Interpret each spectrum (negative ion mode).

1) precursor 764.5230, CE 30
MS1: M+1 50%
140.012  5 = C2H7NO4P-
196.038  3
281.249  66 = C18H33O2-
282.252  3
283.264  2
284.267  3
301.218  3
302.220  4
303.224  2
305.249  100 = C20H33O2-
306.252  6
478.294  4 = C23H45NO7P-
What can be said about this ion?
The ion is C43H75NO8P-. Likely class: Glycerophospholipids. RT = 763 s

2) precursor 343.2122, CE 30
59.014  100 = C2H3O2-
87.009  37 = C3H3O3-
150.932  22
275.837  25
283.263  28
Identity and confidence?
The ion is C18H31O6-. RT = 765 s

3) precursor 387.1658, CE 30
59.014  100 = C2H3O2-
75.052  17
87.009  21 = C3H3O3-
113.061  30 = C6H9O2-
130.136  19
143.072  22 = C7H11O3-
Identity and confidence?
The ion is C18H27O9-. RT = 762 s

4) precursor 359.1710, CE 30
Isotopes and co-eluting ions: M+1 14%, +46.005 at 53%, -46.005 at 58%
57.035  11 = C3H5O-
59.014  100 = C2H3O2-
88.893  10
97.066  10 = C6H9O-
Annotation?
The ion is C17H27O8-. RT = 763 s

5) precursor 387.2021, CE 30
59.014  100 = C2H3O2-
99.044  17 = C5H7O2-
143.072  24 = C7H11O3-
387.203  46 = C19H31O8- (precursor)
Best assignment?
The ion is C19H31O8-. RT = 764 s

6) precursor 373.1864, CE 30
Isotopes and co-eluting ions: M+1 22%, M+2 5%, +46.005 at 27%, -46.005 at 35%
57.035  22 = C3H5O-
59.014  100 = C2H3O2-
87.009  29 = C3H3O3-
143.071  21 = C7H11O3-
341.312  14
Which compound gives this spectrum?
The ion is C18H29O8-. RT = 766 s

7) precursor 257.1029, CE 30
59.014  76 = C2H3O2- (C10H14O4 lost)
87.009  45 = C3H3O3- (C9H14O3 lost)
153.093  86 = C9H13O2- (C3H4O4 lost)
199.060  36
218.981  30
257.103  100 = C12H17O6- (precursor)
Which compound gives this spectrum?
The ion is C12H17O6-. RT = 764 s

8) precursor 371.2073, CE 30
59.014  100 = C2H3O2-
87.009  38 = C3H3O3-
347.381  21
353.273  37
Best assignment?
The ion is C19H31O7-. RT = 762 s

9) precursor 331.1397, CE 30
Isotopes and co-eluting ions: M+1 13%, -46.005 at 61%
57.035  7 = C3H5O-
59.014  100 = C2H3O2-
87.009  10 = C3H3O3-
99.045  10 = C5H7O2-
271.120  9
Identity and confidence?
The ion is C15H23O8-. RT = 766 s

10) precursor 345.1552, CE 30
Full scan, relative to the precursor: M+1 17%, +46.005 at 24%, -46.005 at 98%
57.035  16 = C3H5O-
59.014  100 = C2H3O2-
87.009  29 = C3H3O3-
87.107  13
111.108  12
113.061  31 = C6H9O2-
139.025  15 = C3H7O6-
206.808  12
345.156  18 = C16H25O8- (precursor)
Annotation?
The ion is C16H25O8-. RT = 766 s

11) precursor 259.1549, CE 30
59.014  48 = C2H3O2-
60.043  13
73.029  16 = C3H5O2- (C10H18O3 lost)
87.009  100 = C3H3O3- (C10H20O2 lost)
97.066  14 = C6H9O- (C7H14O4 lost)
99.045  17 = C5H7O2- (C8H16O3 lost)
111.081  12 = C7H11O- (C6H12O4 lost)
143.072  15 = C7H11O3- (C6H12O2 lost)
152.949  12
199.987  11
259.155  60 = C13H23O5- (precursor)
What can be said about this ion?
The ion is C13H23O5-. RT = 765 s

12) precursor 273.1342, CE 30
51.957  18
54.970  16
57.035  21 = C3H5O-
59.014  100 = C2H3O2-
87.009  53 = C3H3O3- (C10H18O3 lost)
97.066  20 = C6H9O- (C7H12O5 lost)
127.041  20 = C6H7O3- (C7H14O3 lost)
213.078  62
273.135  97 = C13H21O6- (precursor)
What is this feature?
The ion is C13H21O6-. RT = 764 s

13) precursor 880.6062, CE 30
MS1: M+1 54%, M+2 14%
168.043  4 = C4H11NO4P-
224.069  3
259.243  7 = C19H31-
295.264  42 = C19H35O2-
296.268  3
297.280  3
301.217  4 = C20H29O2-
303.233  100 = C20H31O2-
304.236  6
520.341  9 = C26H51NO7P-
806.570  25 = C46H81NO8P- (C3H6O2 lost)
807.574  4
Annotation?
[M+CH3COO]- of PC 19:1_20:4, C47H84NO8P (rule-based lipid annotation). RT = 763 s

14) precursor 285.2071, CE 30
59.014  49 = C2H3O2-
71.080  18
87.009  28 = C3H3O3- (C13H26O lost)
99.045  19 = C5H7O2- (C11H22O2 lost)
215.982  20
249.231  16
267.197  32 = C16H27O3- (H2O lost)
285.206  100 = C16H29O4- (precursor)
Which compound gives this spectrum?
The ion is C16H29O4-. RT = 763 s

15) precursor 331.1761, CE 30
53.920  6
59.014  100 = C2H3O2-
75.911  6
87.009  6 = C3H3O3-
105.093  7
271.119  18 = C13H19O6- (C3H8O lost)
331.177  19 = C16H27O7- (precursor)
Best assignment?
The ion is C16H27O7-. RT = 762 s

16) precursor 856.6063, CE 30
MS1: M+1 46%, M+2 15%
168.044  11 = C4H11NO4P-
224.069  7 = C7H15NO5P-
267.233  4 = C17H31O2-
269.249  100 = C17H33O2-
269.286  5 = C18H37O-
270.253  7
279.233  69 = C18H31O2-
281.249  26 = C18H33O2-
293.248  58 = C19H33O2-
295.264  84 = C19H35O2-
295.307  3
296.270  6
303.234  11 = C20H31O2-
305.248  67 = C20H33O2-
306.255  4
307.267  3
494.330  4
504.328  3
520.343  3
530.328  4
782.569  66 = C44H81NO8P- (C3H6O2 lost)
783.579  10
What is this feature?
Level 3: PC 37:3 | C45H84NO8P | [M+CH3COO]-. RT = 763 s

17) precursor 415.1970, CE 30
59.014  100 = C2H3O2-
87.009  33 = C3H3O3-
97.066  17 = C6H9O-
99.045  14 = C5H7O2-
152.835  17
324.815  15
Which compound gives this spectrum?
The ion is C20H31O9-. RT = 765 s

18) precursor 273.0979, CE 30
59.014  100 = C2H3O2-
87.009  42 = C3H3O3- (C9H14O4 lost)
143.073  16
159.047  16
203.970  15
213.077  71 = C10H13O5- (C2H4O2 lost)
273.098  54 = C12H17O7- (precursor)
Annotation?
The ion is C12H17O7-. RT = 763 s

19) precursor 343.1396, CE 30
59.014  100 = C2H3O2-
87.009  30 = C3H3O3-
113.061  28 = C6H9O2-
343.138  37 = C16H23O8- (precursor)
Which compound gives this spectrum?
The ion is C16H23O8-. RT = 764 s

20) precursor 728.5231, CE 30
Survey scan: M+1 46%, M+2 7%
140.012  6 = C2H7NO4P-
196.038  3
253.218  5 = C16H29O2-
267.196  2
267.233  100 = C17H31O2-
268.237  7
269.249  8 = C17H33O2-
279.233  11 = C18H31O2-
281.209  3
281.249  69 = C18H33O2-
282.252  4
295.266  4
464.280  2
478.292  4
728.526  11 = C40H75NO8P- (precursor)
Best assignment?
[M-H]- of PE 17:1_18:1, C40H76NO8P (rule-based lipid annotation). Chain lengths come from the fragments; sn-positions and double-bond positions are open. RT = 764 s

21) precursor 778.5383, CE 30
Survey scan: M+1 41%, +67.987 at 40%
140.012  4
243.772  2
271.258  2
295.264  100 = C19H35O2-
295.307  5
296.269  7
303.233  92 = C20H31O2-
304.238  5
396.731  2
482.264  2
511.055  2
564.092  2
759.012  2
778.542  9 = C44H77NO8P- (precursor)
Best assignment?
phosphatidylethanolamine; PE 19:1_20:4; C44H78NO8P; [M-H]-. RT = 763 s

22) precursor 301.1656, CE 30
59.014  100 = C2H3O2-
87.009  19 = C3H3O3-
87.045  23 = C4H7O2-
99.045  19 = C5H7O2-
127.075  17
241.108  20 = C12H17O5- (C3H8O lost)
301.166  35 = C15H25O6- (precursor)
Best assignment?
The ion is C15H25O6-. RT = 766 s

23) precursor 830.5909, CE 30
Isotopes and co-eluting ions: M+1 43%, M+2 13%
87.011  3
168.043  5 = C4H11NO4P-
224.072  3
253.217  23 = C16H29O2-
265.218  18 = C17H29O2-
267.233  61 = C17H31O2-
269.249  7 = C17H33O2-
279.233  17 = C18H31O2-
281.249  100 = C18H33O2-
281.285  6 = C19H37O-
282.252  3
283.265  7
295.265  16 = C19H35O2-
609.816  3
733.012  3
756.555  46 = C42H79NO8P- (C3H6O2 lost)
757.561  9
Which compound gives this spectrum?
Level 3: PC 17:1_18:1 | C43H82NO8P | [M+CH3COO]-. Double-bond positions are not determined. RT = 766 s

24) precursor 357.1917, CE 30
59.014  100 = C2H3O2-
87.009  62 = C3H3O3-
113.060  30 = C6H9O2-
143.071  42 = C7H11O3-
153.906  25
288.080  30
297.245  30
334.894  31
357.190  46 = C18H29O7- (precursor)
Best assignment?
The ion is C18H29O7-. RT = 763 s

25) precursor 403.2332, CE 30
59.014  100 = C2H3O2-
87.009  18 = C3H3O3-
97.066  24 = C6H9O-
113.061  27 = C6H9O2-
125.062  19
383.100  15
Best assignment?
The ion is C20H35O8-. RT = 765 s

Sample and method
Organism: Caenorhabditis elegans
Acquired on: Thermo Orbitrap ID-X Tribrid
Preparation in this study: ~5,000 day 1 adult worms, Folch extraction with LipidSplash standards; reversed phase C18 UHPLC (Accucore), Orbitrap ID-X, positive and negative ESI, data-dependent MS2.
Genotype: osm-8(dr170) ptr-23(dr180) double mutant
Medium: NGM plates with OP50, 51 mM NaCl
Time: day 1 adult
Material: whole worms (day 1 adults)
Method: negative mode lipidomics, C18
Data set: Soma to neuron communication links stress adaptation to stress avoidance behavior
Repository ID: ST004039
